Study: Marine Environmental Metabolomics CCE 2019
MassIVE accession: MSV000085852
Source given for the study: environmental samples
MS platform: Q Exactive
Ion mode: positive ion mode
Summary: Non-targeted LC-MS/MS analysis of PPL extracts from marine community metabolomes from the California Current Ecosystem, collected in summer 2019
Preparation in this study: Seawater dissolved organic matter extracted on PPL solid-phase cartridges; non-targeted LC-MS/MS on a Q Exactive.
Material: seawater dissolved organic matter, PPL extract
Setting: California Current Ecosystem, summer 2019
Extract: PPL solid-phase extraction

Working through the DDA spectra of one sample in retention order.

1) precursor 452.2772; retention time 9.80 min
311.2581 (100%)(C19H35O3+) 403.1740 (10%) 343.1538 (10%) 280.2635 (9%)(C18H34NO+) 121.1015 (7%)(C9H13+) 95.0861 (7%)(C7H11+)
81.0706 (6%)(C6H9+) 283.1330 (6%) 371.1482 (6%) 375.1784 (6%) 315.1590 (6%)(C12H28O7P+) 155.0107 (5%)(C3H8O5P+)
311.1275 (5%)(C12H24O7P+) 403.2133 (5%) 237.2220 (5%)(C16H29O+) 325.1799 (5%)(C14H30O6P+) 357.1688 (5%) 297.1484 (5%)(C12H26O6P+)
83.0862 (5%)(C6H11+) 385.2066 (5%) 135.1169 (4%)(C10H15+) 107.0860 (4%)(C8H11+) 325.1432 (4%)(C13H26O7P+) 417.2349 (4%)
97.1016 (4%)(C7H13+) 269.1173 (4%) 109.1015 (4%)(C8H13+) 385.1580 (4%)
ID: LPE 16:1, C21H42NO7P, [M+H]+; lysophosphatidylethanolamine by its class-specific fragments.

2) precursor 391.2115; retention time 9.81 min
149.0235 (100%)(C8H5O3+) 359.1859 (47%)(C21H27O5+ (CH4O lost)) 299.1645 (33%)(C19H23O3+ (C3H8O3 lost)) 327.1596 (29%)(C20H23O4+ (C2H8O2 lost)) 281.1538 (26%)(C19H21O2+) 313.1799 (23%)(C20H25O3+ (C2H6O3 lost))
239.1435 (20%)(C17H19O+) 253.1590 (19%)(C18H21O+) 299.1281 (19%) 271.1331 (18%)(C17H19O3+) 331.1911 (17%)(C20H27O4+ (C2H4O2 lost)) 331.1537 (16%)
211.1482 (16%)(C16H19+) 271.1689 (16%) 239.1077 (16%) 341.1747 (15%)(C21H25O4+ (CH6O2 lost)) 211.1119 (15%)(C15H15O+) 119.0858 (14%)(C9H11+)
257.1536 (13%)(C17H21O2+) 183.1169 (13%)(C14H15+) 225.1281 (13%)(C16H17O+) 197.1326 (13%)(C15H17+) 171.1167 (13%)(C13H15+) 157.1014 (13%)(C12H13+)
243.1375 (12%) 257.1178 (12%)(C16H17O3+) 267.1382 (12%) 133.1013 (12%)(C10H13+)
ID: Ion formula C22H31O6+; adduct and structure open. Estimated probability 1.00.

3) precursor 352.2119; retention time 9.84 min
303.1599 (100%)(C18H23O4+ (CH7NO lost)) 285.1485 (86%)(C18H21O3+ (CH9NO2 lost)) 275.1644 (83%)(C17H23O3+ (C2H7NO2 lost)) 257.1538 (78%)(C17H21O2+ (C2H9NO3 lost)) 217.1225 (64%)(C14H17O2+) 335.1857 (41%)(C19H27O5+ (NH3 lost))
231.1744 (37%)(C16H23O+) 243.1389 (34%)(C16H19O2+) 171.1169 (30%)(C13H15+) 235.1324 (30%) 189.1275 (28%)(C13H17O+) 271.1697 (27%)(C18H23O2+ (CH7NO3 lost))
317.1747 (26%)(C19H25O4+ (H2O + NH3 lost)) 215.1076 (26%) 229.1590 (25%)(C16H21O+) 147.1172 (24%)(C11H15+) 243.1744 (22%)(C17H23O+) 215.1427 (22%)
173.1323 (22%)(C13H17+) 249.1487 (21%)(C15H21O3+) 259.1699 (20%)(C17H23O2+ (C2H7NO3 lost)) 119.0858 (20%)(C9H11+) 145.1013 (20%)(C11H13+) 267.1612 (20%)(C15H23O4+ (C4H7NO lost))
239.1434 (20%)(C17H19O+) 207.1378 (19%)(C13H19O2+) 199.1121 (19%) 221.1531 (18%)
ID: Ion formula C19H30NO5+; adduct and structure open. Estimated probability 1.00.

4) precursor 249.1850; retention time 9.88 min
249.1850 (100%)(C16H25O2+ precursor) 213.1640 (39%)(C16H21+ (2 H2O lost)) 231.1745 (23%)(C16H23O+ (H2O lost)) 163.1482 (16%)(C12H19+ (C4H6O2 lost)) 133.1014 (15%)(C10H13+) 203.1796 (14%)(C15H23+ (CH2O2 lost))
147.1169 (12%)(C11H15+) 173.1328 (12%)(C13H17+ (C3H8O2 lost)) 189.1639 (12%)(C14H21+ (C2H4O2 lost)) 171.1170 (11%)(C13H15+ (C3H10O2 lost)) 161.1328 (10%)(C12H17+ (C4H8O2 lost)) 107.0860 (10%)(C8H11+)
207.1745 (10%)(C14H23O+ (C2H2O lost)) 95.0861 (9%)(C7H11+) 177.1639 (8%)(C13H21+ (C3H4O2 lost)) 121.1015 (8%)(C9H13+) 221.1901 (7%)(C15H25O+ (CO lost)) 175.1119 (7%)(C12H15O+ (C4H10O lost))
165.1275 (7%)(C11H17O+ (C5H8O lost)) 119.0859 (6%)(C9H11+) 109.1015 (5%)(C8H13+) 189.1276 (5%)(C13H17O+ (C3H8O lost)) 81.0706 (5%)(C6H9+) 135.1170 (5%)(C10H15+)
157.1014 (4%) 217.1224 (4%) 145.1015 (3%)(C11H13+) 131.0856 (3%)(C10H11+)
ID: Ion formula C16H25O2+; adduct and structure open. Estimated probability 1.00.

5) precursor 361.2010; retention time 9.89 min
329.1753 (100%)(C20H25O4+ (CH4O lost)) 361.2009 (97%)(C21H29O5+ precursor) 301.1805 (84%)(C19H25O3+ (C2H4O2 lost)) 269.1539 (78%)(C18H21O2+ (C3H8O3 lost)) 269.1177 (73%) 241.1221 (73%)
283.1699 (67%)(C19H23O2+ (C2H6O3 lost)) 301.1437 (67%)(C18H21O4+ (C3H8O lost)) 241.1586 (52%)(C17H21O+) 223.1483 (49%)(C17H19+) 343.1909 (47%)(C21H27O4+ (H2O lost)) 199.1121 (45%)(C14H15O+)
287.1646 (45%)(C18H23O3+ (C3H6O2 lost)) 171.1172 (43%)(C13H15+) 255.1389 (43%)(C17H19O2+) 227.1069 (43%)(C15H15O2+) 311.1642 (42%)(C20H23O3+ (CH6O2 lost)) 251.1438 (41%)(C18H19O+)
213.1275 (40%)(C15H17O+) 227.1428 (40%) 157.1009 (39%)(C12H13+) 283.1335 (38%)(C18H19O3+ (C3H10O2 lost)) 329.1388 (38%) 195.1175 (37%)(C15H15+)
223.1129 (37%) 185.1322 (34%) 133.1010 (33%)(C10H13+) 107.0860 (32%)(C8H11+)
ID: Ion formula C21H29O5+; adduct and structure open. Estimated probability 0.99.

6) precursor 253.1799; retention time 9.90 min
197.1174 (100%)(C11H17O3+ (C4H8 lost)) 141.0547 (46%)(C7H9O3+) 179.1069 (18%)(C11H15O2+ (C4H10O lost)) 253.1800 (17%)(C15H25O3+ precursor) 221.1536 (10%)(C14H21O2+ (CH4O lost)) 97.0289 (9%)(C5H5O2+)
123.0443 (8%)(C7H7O2+) 175.1484 (6%)(C13H19+ (C2H6O3 lost)) 179.0860 (5%) 151.1119 (5%)(C10H15O+) 119.0858 (4%)(C9H11+) 95.0496 (4%)(C6H7O+)
133.1014 (4%)(C10H13+) 137.0964 (4%) 193.1590 (4%) 95.0862 (4%) 99.0445 (4%) 109.1014 (3%)
105.0704 (3%) 161.1325 (2%) 107.0859 (2%) 81.0706 (2%)
ID: Likely formula C15H24O3 ([M+H]+, ion C15H25O3+). Estimated probability 0.94.

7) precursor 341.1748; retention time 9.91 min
267.1387 (100%)(C18H19O2+ (C3H6O2 lost)) 341.1750 (97%)(C21H25O4+ precursor) 309.1479 (35%) 326.1517 (30%)(C20H22O4+•) 252.1150 (28%)(C17H16O2+•) 254.1303 (25%)(C17H18O2+•)
223.1123 (21%)(C16H15O+) 207.1006 (20%) 253.1244 (14%) 281.1540 (14%)(C19H21O2+ (C2H4O2 lost)) 249.1286 (13%)(C18H17O+ (C3H8O3 lost)) 281.1191 (11%)(C18H17O3+ (C3H8O lost))
239.1068 (11%)(C16H15O2+) 221.1329 (9%)(C17H17+) 207.1185 (9%)(C16H15+) 141.0660 (8%) 107.0860 (8%)(C8H11+) 237.1283 (8%)(C17H17O+)
310.1549 (8%) 142.0503 (8%) 235.0963 (7%) 278.1299 (7%) 133.1016 (7%)(C10H13+) 277.1204 (7%)
171.1170 (7%)(C13H15+) 95.0859 (7%)(C7H11+) 211.1118 (7%)(C15H15O+) 157.1008 (6%)(C12H13+)
ID: Ion formula C21H25O4+; adduct and structure open. Estimated probability 0.99.

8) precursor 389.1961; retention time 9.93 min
389.1953 (100%)(C22H29O6+ precursor) 297.1486 (97%)(C19H21O3+ (C3H8O3 lost)) 357.1695 (89%) 329.1748 (74%)(C20H25O4+ (C2H4O2 lost)) 269.1538 (73%)(C18H21O2+) 311.1641 (68%)(C20H23O3+ (C2H6O3 lost))
251.1432 (57%)(C18H19O+) 255.1378 (57%) 279.1382 (54%)(C19H19O2+) 209.1326 (49%)(C16H17+) 241.1224 (45%)(C16H17O2+) 223.1484 (43%)(C17H19+)
237.1274 (42%)(C17H17O+) 283.1693 (38%)(C19H23O2+) 325.1434 (37%)(C20H21O4+ (C2H8O2 lost)) 315.1586 (36%) 339.1585 (35%) 297.1125 (34%)
269.1175 (33%)(C17H17O3+) 329.1372 (33%) 171.1170 (32%)(C13H15+) 157.1011 (31%)(C12H13+) 119.0859 (31%)(C9H11+) 145.1016 (31%)(C11H13+)
283.1327 (30%) 133.1014 (30%)(C10H13+) 121.1016 (28%)(C9H13+) 107.0859 (28%)(C8H11+)
ID: Ion formula C22H29O6+; adduct and structure open. Estimated probability 1.00.

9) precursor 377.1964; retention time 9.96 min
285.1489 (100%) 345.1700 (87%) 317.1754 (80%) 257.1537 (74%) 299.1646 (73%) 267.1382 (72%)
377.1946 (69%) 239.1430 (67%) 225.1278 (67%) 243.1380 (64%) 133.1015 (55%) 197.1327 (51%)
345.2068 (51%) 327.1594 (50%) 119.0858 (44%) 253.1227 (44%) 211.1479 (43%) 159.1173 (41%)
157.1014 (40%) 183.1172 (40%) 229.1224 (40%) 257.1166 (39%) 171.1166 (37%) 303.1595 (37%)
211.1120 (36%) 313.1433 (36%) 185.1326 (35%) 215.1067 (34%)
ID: No confident match or formula.

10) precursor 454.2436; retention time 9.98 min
363.2175 (100%)(C21H31O5+ (C2H5NO3 lost)) 289.1796 (76%) 345.1699 (56%)(C20H25O5+) 437.2592 (54%) 405.1912 (52%)(C22H29O7+ (CH7NO lost)) 373.1644 (43%)
313.1437 (43%) 89.0603 (42%)(C4H9O2+) 285.1491 (35%) 331.1908 (32%)(C20H27O4+) 271.1331 (28%) 327.1591 (28%)(C20H23O4+)
253.1227 (27%) 225.1274 (23%)(C16H17O+) 299.1646 (22%) 377.1963 (21%)(C21H29O6+ (C2H7NO2 lost)) 243.1384 (21%)(C16H19O2+) 119.0857 (19%)(C9H11+)
267.1385 (19%) 317.1747 (19%)(C19H25O4+) 257.1535 (19%)(C17H21O2+) 387.1762 (18%) 359.1843 (17%) 341.1385 (17%)(C20H21O5+)
355.1534 (17%) 387.2224 (17%) 229.1230 (16%)(C15H17O2+) 327.1964 (16%)(C21H27O3+)
ID: Likely formula C23H32O8 ([M+NH4]+, ion C23H36NO8+). Estimated probability 0.99.

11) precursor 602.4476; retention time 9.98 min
89.0604 (100%)(C4H9O2+) 133.0862 (55%)(C6H13O3+) 85.1018 (19%)(C6H13+) 177.1123 (15%)(C8H17O4+) 117.0914 (8%)(C6H13O2+) 87.0447 (7%)(C4H7O2+)
215.2005 (7%)(C13H27O2+) 585.4200 (5%) 259.2268 (5%)(C15H31O3+) 221.1380 (4%) 109.0650 (3%) 127.1485 (3%)
119.0860 (3%) 161.0962 (3%) 121.1017 (3%) 181.0863 (3%) 131.0705 (3%) 459.2802 (3%)
107.0860 (3%) 95.0862 (3%) 125.0598 (2%) 171.1747 (2%) 135.0809 (2%) 157.1018 (2%)
177.0920 (2%) 167.0708 (2%) 159.0804 (2%) 173.0963 (2%)
ID: Likely formula C29H60O11 ([M+NH4]+, ion C29H64NO11+). Estimated probability 0.95.
Structure candidates for C29H60O11 [M+NH4]+, most likely first: CCCCCCCCCOCCOCCOCCOCCOCCOCCOCCOCCOCCOCCO, p=0.49; something else, p=0.51

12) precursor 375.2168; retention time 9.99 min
343.1917 (100%)(C21H27O4+ (CH4O lost)) 311.1637 (84%) 283.1698 (69%)(C19H23O2+ (C3H8O3 lost)) 297.1858 (54%)(C20H25O2+ (C2H6O3 lost)) 315.1596 (53%)(C19H23O4+ (C3H8O lost)) 283.1337 (51%)
237.1638 (47%)(C18H21+) 375.2176 (44%)(C22H31O5+ precursor) 343.1536 (42%) 265.1587 (38%)(C19H21O+) 241.1226 (38%)(C16H17O2+) 255.1384 (37%)(C17H19O2+)
315.1963 (34%)(C20H27O3+ (C2H4O2 lost)) 297.1496 (32%)(C19H21O3+ (C3H10O2 lost)) 125.0600 (29%)(C7H9O2+) 269.1539 (28%)(C18H21O2+) 325.1803 (27%)(C21H25O3+ (CH6O2 lost)) 227.1074 (26%)(C15H15O2+)
255.1751 (25%)(C18H23O+) 199.1119 (25%)(C14H15O+) 209.1328 (24%)(C16H17+) 223.1125 (24%) 269.1185 (24%) 119.0859 (24%)(C9H11+)
237.1279 (24%) 173.0962 (24%)(C12H13O+) 195.1170 (23%)(C15H15+) 171.1171 (22%)(C13H15+)
ID: Ion formula C22H31O5+; adduct and structure open. Estimated probability 1.00.

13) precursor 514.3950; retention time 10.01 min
89.0603 (100%)(C4H9O2+) 133.0861 (59%)(C6H13O3+) 85.1019 (21%)(C6H13+) 177.1125 (16%)(C8H17O4+) 497.3665 (11%) 465.2099 (9%)
433.1795 (9%) 371.2266 (8%) 215.2008 (7%)(C13H27O2+) 107.0859 (6%)(C8H11+) 119.0857 (6%)(C9H11+) 373.1620 (6%)
87.0448 (6%)(C4H7O2+) 405.1895 (6%) 117.0915 (6%)(C6H13O2+) 259.2263 (5%) 145.1013 (5%)(C11H13+) 93.0706 (5%)(C7H9+)
109.0649 (5%)(C7H9O+) 135.0805 (5%)(C9H11O+) 159.1169 (5%)(C12H15+) 131.0857 (5%)(C10H11+) 123.0806 (5%)(C8H11O+) 313.1442 (5%)
187.1115 (5%)(C13H15O+) 185.0963 (5%)(C13H13O+) 227.1070 (5%) 225.1279 (5%)(C16H17O+)
ID: Likely formula C25H52O9 ([M+NH4]+, ion C25H56NO9+). Class: Organooxygen compounds. Estimated probability 0.95.
Structure candidates for C25H52O9 [M+NH4]+, most likely first: CCCCCCCCCOCCOCCOCCOCCOCCOCCOCCOCCO, p=0.27; something else, p=0.73

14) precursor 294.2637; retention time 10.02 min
89.0603 (100%) 151.0967 (74%)(C6H15O4+) 133.0862 (30%) 277.2375 (26%)(C15H33O4+ (NH3 lost)) 85.1018 (20%)(C6H13+) 107.0707 (6%)(C4H11O3+)
217.1226 (4%) 245.1176 (3%) 215.2012 (3%) 238.1155 (2%) 203.1073 (2%)
ID: Likely formula C15H32O4 ([M+NH4]+, ion C15H36NO4+). Estimated probability 0.99.
Structure candidates for C15H32O4 [M+NH4]+, most likely first: 2-[2-(2-nonoxyethoxy)ethoxy]ethanol, CCCCCCCCCOCCOCCOCCO, p=0.45; 2-[2-[2-(7-methyloctoxy)ethoxy]ethoxy]ethanol, CC(C)CCCCCCOCCOCCOCCO, p=0.04; something else, p=0.51

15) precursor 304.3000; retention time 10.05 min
304.3000 (100%)(C21H38N+ precursor) 91.0548 (48%)(C7H7+) 212.2374 (27%)(C14H30N+ (C7H8 lost)) 255.1019 (1%) 244.1416 (1%)
ID: Ion formula C21H38N+; adduct and structure open. Class: Benzene and substituted derivatives. Estimated probability 1.00.

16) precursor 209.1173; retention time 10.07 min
209.1169 (100%)(C12H17O3+ precursor) 181.1225 (31%)(C11H17O2+ (CO lost)) 111.0445 (30%)(C6H7O2+ (C6H10O lost)) 153.0548 (27%)(C8H9O3+ (C4H8 lost)) 191.1064 (22%)(C12H15O2+ (H2O lost)) 125.0601 (19%)(C7H9O2+ (C5H8O lost))
83.0498 (16%)(C5H7O+) 163.1118 (13%)(C11H15O+ (CH2O2 lost)) 107.0860 (11%)(C8H11+) 149.0964 (11%)(C10H13O+ (C2H4O2 lost)) 135.1170 (9%)(C10H15+ (C2H2O3 lost)) 121.1016 (8%)(C9H13+ (C3H4O3 lost))
93.0706 (8%)(C7H9+) 135.0442 (8%)(C8H7O2+ (C4H10O lost)) 97.0652 (7%)(C6H9O+) 109.0289 (7%)(C6H5O2+) 95.0859 (6%)(C7H11+) 107.0492 (6%)(C7H7O+)
145.1010 (5%)(C11H13+ (CH2O2 + H2O lost)) 167.1063 (5%) 81.0703 (5%)(C6H9+) 193.0857 (4%)(C11H13O3+ (CH4 lost)) 149.1324 (4%) 79.0548 (4%)(C6H7+)
135.0801 (4%)(C9H11O+ (C3H6O2 lost)) 119.0854 (4%)(C9H11+ (C3H6O3 lost)) 109.1013 (4%)(C8H13+) 177.0907 (4%)(C11H13O2+ (CH4O lost))
ID: Ion formula C12H17O3+; adduct and structure open. Estimated probability 1.00.

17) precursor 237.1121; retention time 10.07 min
209.1172 (100%)(C12H17O3+ (CO lost)) 111.0444 (20%)(C6H7O2+) 153.0548 (19%)(C8H9O3+ (C5H8O lost)) 191.1068 (19%)(C12H15O2+ (CH2O2 lost)) 181.1223 (11%)(C11H17O2+ (C2O2 lost)) 237.1116 (11%)(C13H17O4+ precursor)
163.1118 (8%)(C11H15O+ (C2H2O3 lost)) 181.0497 (7%)(C9H9O4+ (C4H8 lost)) 125.0598 (7%)(C7H9O2+) 83.0497 (6%)(C5H7O+) 107.0860 (6%)(C8H11+) 121.1014 (6%)(C9H13+)
163.0391 (6%)(C9H7O3+ (C4H10O lost)) 93.0706 (6%)(C7H9+) 209.0617 (5%) 219.1002 (5%) 145.1010 (5%)(C11H13+ (C2H4O4 lost)) 205.1220 (5%)
149.0963 (5%)(C10H13O+ (C3H4O3 lost)) 177.0910 (4%)(C11H13O2+ (C2H4O2 lost)) 81.0705 (4%) 159.1170 (4%) 95.0862 (4%) 135.1170 (4%)
177.1276 (4%) 219.1750 (4%) 109.0288 (4%) 177.1640 (4%)
ID: Ion formula C13H17O4+; adduct and structure open. Estimated probability 0.99.

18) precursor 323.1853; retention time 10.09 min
249.1485 (100%)(C15H21O3+ (C3H6O2 lost)) 193.0861 (38%)(C11H13O3+) 161.0599 (25%)(C10H9O2+) 323.1894 (24%)(C18H27O5+ precursor) 291.1621 (15%) 151.0757 (13%)(C9H11O2+)
119.0859 (10%)(C9H11+) 305.1752 (10%)(C18H25O4+ (H2O lost)) 231.1377 (10%) 179.1069 (10%)(C11H15O2+) 263.1649 (9%)(C16H23O3+ (C2H4O2 lost)) 245.1541 (9%)(C16H21O2+ (C2H6O3 lost))
147.0806 (8%)(C10H11O+) 133.0648 (8%)(C9H9O+) 171.1169 (7%)(C13H15+) 189.0909 (7%)(C12H13O2+) 107.0859 (7%)(C8H11+) 203.1434 (6%)(C14H19O+)
105.0705 (6%)(C8H9+) 185.1328 (6%)(C14H17+) 147.1166 (6%)(C11H15+) 121.1017 (6%)(C9H13+) 175.0754 (6%)(C11H11O2+) 217.1214 (6%)
189.1271 (5%) 133.1015 (5%)(C10H13+) 165.0908 (5%)(C10H13O2+) 161.0964 (5%)(C11H13O+)
ID: Likely formula C18H26O5 ([M+H]+, ion C18H27O5+). Estimated probability 0.85.

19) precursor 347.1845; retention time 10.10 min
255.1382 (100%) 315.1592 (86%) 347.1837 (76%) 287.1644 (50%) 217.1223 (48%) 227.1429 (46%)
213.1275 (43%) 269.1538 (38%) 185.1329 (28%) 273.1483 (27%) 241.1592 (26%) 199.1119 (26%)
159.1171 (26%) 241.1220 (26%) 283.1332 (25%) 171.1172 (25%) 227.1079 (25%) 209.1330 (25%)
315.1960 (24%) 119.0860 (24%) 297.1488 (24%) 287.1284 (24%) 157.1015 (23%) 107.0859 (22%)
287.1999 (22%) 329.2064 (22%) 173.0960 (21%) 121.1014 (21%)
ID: No annotation.

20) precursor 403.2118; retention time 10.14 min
403.2124 (100%)(C23H31O6+ precursor) 371.1855 (72%)(C22H27O5+ (CH4O lost)) 311.1646 (56%)(C20H23O3+ (C3H8O3 lost)) 343.1906 (47%)(C21H27O4+ (C2H4O2 lost)) 283.1695 (41%)(C19H23O2+) 269.1537 (40%)(C18H21O2+)
293.1540 (39%)(C20H21O2+) 325.1801 (35%)(C21H25O3+ (C2H6O3 lost)) 265.1582 (33%) 251.1427 (33%) 107.0860 (31%)(C8H11+) 223.1479 (30%)
283.1336 (30%)(C18H19O3+) 119.0858 (30%)(C9H11+) 121.1017 (29%)(C9H13+) 339.1595 (28%)(C21H23O4+ (C2H8O2 lost)) 133.1013 (28%)(C10H13+) 157.1012 (27%)(C12H13+)
237.1635 (27%) 311.1280 (26%) 223.1133 (26%)(C16H15O+) 95.0862 (25%)(C7H11+) 145.1013 (24%)(C11H13+) 279.1384 (24%)
241.1225 (23%)(C16H17O2+) 353.1758 (23%)(C22H25O4+ (CH6O2 lost)) 209.1333 (23%)(C16H17+) 237.1290 (23%)(C17H17O+)
ID: Ion formula C23H31O6+; adduct and structure open. Estimated probability 1.00.
